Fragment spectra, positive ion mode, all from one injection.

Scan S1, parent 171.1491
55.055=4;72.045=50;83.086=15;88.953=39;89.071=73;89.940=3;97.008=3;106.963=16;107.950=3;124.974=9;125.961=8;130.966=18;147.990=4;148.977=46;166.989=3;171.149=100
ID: Main product ions: 89.071 C3H9N2O+, 83.086 C6H11+, 72.045 C3H6NO+, 55.055 C4H7+. Ion formula C9H19N2O+; adduct and structure open. tR 5.4 min.
Chance of each structure for C9H18N2O [M+H]+: 3-Cyclohexyl-1,1-dimethylurea, CN(C)C(=O)NC1CCCCC1 37% | not listed 63%

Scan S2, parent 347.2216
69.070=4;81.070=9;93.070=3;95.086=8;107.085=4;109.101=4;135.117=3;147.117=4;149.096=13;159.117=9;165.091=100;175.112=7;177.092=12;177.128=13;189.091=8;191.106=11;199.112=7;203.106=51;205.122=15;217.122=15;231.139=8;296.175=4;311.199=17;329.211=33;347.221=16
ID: Likely formula C21H30O4 ([M+H]+, ion C21H31O4+). tR 5.5 min.
Chance of each structure for C21H30O4 [M+H]+: Cc1c(C)c2c(c(C)c1O)C=CC(C)(CCCC(C)CCC(=O)O)O2 (in silico) 13% | not listed 87%

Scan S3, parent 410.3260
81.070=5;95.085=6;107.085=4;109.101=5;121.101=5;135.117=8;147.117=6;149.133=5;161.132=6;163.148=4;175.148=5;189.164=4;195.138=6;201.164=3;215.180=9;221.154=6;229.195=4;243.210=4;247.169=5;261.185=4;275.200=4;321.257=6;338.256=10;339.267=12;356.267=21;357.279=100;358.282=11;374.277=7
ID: C24H40O4, [M+NH4]+: Deoxycholic acid or an isomer (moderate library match). C1(O)CCC2(C)C(CCC3C2CC(O)C2(C)C(C(C)CCC(=O)O)CCC32)C1 Could also be ChenoDeoxyCholic acid (CC(CCC(=O)O)C1CCC2C3C(O)CC4CC(O)CCC4(C)C3CCC12C). tR 5.7 min.

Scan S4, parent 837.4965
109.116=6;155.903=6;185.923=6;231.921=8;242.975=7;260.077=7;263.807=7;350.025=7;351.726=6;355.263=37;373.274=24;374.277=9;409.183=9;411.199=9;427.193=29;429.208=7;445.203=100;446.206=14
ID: Unassigned. tR 5.3 min.

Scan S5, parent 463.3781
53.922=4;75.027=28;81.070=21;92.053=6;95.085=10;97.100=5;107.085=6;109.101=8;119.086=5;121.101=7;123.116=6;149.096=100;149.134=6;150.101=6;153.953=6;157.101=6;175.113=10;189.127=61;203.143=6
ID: Fragments: 189.127 C13H17O+, 149.096 C10H13O+, 81.070 C6H9+. Ion formula C29H51O4+; adduct and structure open. tR 5.5 min.

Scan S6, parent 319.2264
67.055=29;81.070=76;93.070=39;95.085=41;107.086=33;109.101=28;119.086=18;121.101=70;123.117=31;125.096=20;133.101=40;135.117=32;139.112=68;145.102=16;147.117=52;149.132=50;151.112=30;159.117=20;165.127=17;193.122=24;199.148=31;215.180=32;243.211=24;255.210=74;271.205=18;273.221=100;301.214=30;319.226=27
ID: Ion formula C20H31O3+; adduct and structure open. tR 5.6 min.

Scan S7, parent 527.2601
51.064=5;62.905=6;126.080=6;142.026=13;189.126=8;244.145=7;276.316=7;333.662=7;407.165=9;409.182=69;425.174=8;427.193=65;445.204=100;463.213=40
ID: Not annotated. tR 5.5 min.

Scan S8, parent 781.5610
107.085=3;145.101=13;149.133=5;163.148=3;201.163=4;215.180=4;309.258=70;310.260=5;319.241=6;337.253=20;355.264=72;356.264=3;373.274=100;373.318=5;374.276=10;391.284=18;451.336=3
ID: Assigned ions: 373.274 C24H37O3+, 355.264 C24H35O2+, 309.258 C23H33+. Ion formula C48H77O8+; adduct and structure open. tR 5.4 min.

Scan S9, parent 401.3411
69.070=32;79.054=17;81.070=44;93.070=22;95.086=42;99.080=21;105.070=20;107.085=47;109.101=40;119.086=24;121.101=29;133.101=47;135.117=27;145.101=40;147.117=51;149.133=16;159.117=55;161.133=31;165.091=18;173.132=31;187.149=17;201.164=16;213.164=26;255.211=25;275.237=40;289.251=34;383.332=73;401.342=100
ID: Fragment formulas: 383.332 C27H43O+, 159.117 C12H15+, 147.117 C11H15+, 107.085 C8H11+. Ion formula C27H45O2+; adduct and structure open. tR 5.4 min.

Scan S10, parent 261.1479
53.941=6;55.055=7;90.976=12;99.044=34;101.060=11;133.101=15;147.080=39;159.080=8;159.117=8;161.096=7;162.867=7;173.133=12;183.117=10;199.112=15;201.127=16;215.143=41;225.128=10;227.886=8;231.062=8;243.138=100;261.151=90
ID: Unassigned. tR 5.8 min.

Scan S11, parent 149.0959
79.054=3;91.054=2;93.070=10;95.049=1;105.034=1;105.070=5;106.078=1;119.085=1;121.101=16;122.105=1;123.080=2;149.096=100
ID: Ion formula C10H13O+; adduct and structure open. tR 5.7 min.

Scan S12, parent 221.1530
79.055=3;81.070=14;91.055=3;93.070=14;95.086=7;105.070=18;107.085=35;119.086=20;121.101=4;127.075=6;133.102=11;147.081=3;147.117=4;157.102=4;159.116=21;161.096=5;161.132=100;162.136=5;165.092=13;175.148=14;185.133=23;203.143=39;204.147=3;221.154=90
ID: Fragment formulas: 203.143 C14H19O+, 161.132 C12H17+, 107.085 C8H11+. Likely formula C14H20O2 ([M+H]+, ion C14H21O2+). tR 5.7 min.

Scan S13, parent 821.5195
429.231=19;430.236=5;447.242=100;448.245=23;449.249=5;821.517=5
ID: Unassigned. tR 5.3 min.

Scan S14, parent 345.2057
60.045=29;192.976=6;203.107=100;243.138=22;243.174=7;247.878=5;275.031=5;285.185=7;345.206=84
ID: Likely formula C21H28O4 ([M+H]+, ion C21H29O4+). tR 5.7 min.
Chance of each structure for C21H28O4 [M+H]+: COC(=O)C1(C)CCCC2(C)c3cc(O)c(C(C)C)cc3C(=O)CC12 13% | COC(=O)C1(C)CCCC2(C)c3cc(OC)c(C(C)=O)cc3CCC12 10% | COC(=O)C1(C)CCCC2(C)c3ccc(C(C)C)cc3OC(=O)CC12 5% | not listed 72%

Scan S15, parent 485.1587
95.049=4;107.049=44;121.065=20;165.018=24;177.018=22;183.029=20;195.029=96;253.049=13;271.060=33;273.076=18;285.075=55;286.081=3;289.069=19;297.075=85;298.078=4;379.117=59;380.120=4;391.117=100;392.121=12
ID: Fragments: 391.117 C23H19O6+, 297.075 C17H13O5+, 195.029 C9H7O5+. Likely formula C29H24O7 ([M+H]+, ion C29H25O7+). Likely class: Diarylheptanoids. tR 5.8 min.

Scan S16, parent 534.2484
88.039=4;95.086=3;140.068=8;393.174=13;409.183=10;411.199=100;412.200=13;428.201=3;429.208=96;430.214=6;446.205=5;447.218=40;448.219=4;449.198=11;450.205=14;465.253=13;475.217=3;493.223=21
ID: Unassigned. tR 5.4 min.

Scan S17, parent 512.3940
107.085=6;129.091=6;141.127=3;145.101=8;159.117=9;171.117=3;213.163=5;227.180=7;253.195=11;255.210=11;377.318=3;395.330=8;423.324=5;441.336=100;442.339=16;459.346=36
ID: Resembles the [M+NH4]+ spectrum of trihydroxycholestanoic acid (CC(CCCC(C)C1CCC2C3C(O)CC4CC(O)CCC4(C)C3CC(O)C12C)C(=O)O, m/z 468.3684); the precursor differs by +C2H4O. (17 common, 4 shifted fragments) Likely C29H50O6, observed as [M+NH4]+. The link is tentative. tR 5.6 min.

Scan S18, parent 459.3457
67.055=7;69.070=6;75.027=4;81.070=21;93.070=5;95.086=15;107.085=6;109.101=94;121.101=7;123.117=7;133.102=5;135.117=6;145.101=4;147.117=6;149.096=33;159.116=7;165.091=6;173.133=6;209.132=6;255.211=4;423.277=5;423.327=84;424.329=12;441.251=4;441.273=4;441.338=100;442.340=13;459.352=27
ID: Peaks explained: 441.338 C29H45O3+, 423.327 C29H43O2+, 149.096 C10H13O+, 109.101 C8H13+. Tentative composition C29H47O4+. tR 5.4 min.

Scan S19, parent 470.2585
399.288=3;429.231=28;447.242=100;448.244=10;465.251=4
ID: No annotation. tR 5.3 min.

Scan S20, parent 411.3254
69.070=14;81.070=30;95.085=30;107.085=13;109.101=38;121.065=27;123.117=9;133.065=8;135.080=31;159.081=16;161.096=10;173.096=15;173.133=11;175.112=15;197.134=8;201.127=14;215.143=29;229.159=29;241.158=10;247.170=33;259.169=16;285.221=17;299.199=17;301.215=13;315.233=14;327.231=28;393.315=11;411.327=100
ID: Ion formula C28H43O2+; adduct and structure open. tR 5.5 min.

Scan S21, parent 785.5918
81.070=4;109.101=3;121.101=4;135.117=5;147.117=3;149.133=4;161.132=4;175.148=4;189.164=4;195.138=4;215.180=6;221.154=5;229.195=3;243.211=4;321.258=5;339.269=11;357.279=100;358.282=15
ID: Ion formula C48H81O8+; adduct and structure open. tR 5.7 min.
Chance of each structure for C24H40O4 [2M+H]+: Deoxycholic acid, CC(CCC(=O)O)C1CCC2C3CCC4CC(O)CCC4(C)C3CC(O)C12C 30% | ChenoDeoxyCholic acid, CC(CCC(=O)O)C1CCC2C3C(O)CC4CC(O)CCC4(C)C3CCC12C 13% | Hyodeoxycholic acid, CC(CCC(=O)O)C1CCC2C3CC(O)C4CC(O)CCC4(C)C3CCC12C 5% | CC(CCC(=O)O)C1CCC2C3CCC4CC(O)CCC4(C)C3C(O)CC12C 4% | 1beta,3alpha-Dihydroxy-5beta-cholan-24-oic Acid, CC(CCC(=O)O)C1CCC2C3CCC4CC(O)CC(O)C4(C)C3CCC12C 3% | not listed 45%

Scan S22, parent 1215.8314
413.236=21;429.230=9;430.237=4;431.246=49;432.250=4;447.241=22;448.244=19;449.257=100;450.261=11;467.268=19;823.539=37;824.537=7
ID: No confident match or formula. tR 5.7 min.

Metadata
Source: Rattus norvegicus
Instrument: maXis
Preparation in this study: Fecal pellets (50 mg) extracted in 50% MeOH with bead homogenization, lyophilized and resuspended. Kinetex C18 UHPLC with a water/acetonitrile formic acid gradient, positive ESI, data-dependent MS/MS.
Material: feces
Method: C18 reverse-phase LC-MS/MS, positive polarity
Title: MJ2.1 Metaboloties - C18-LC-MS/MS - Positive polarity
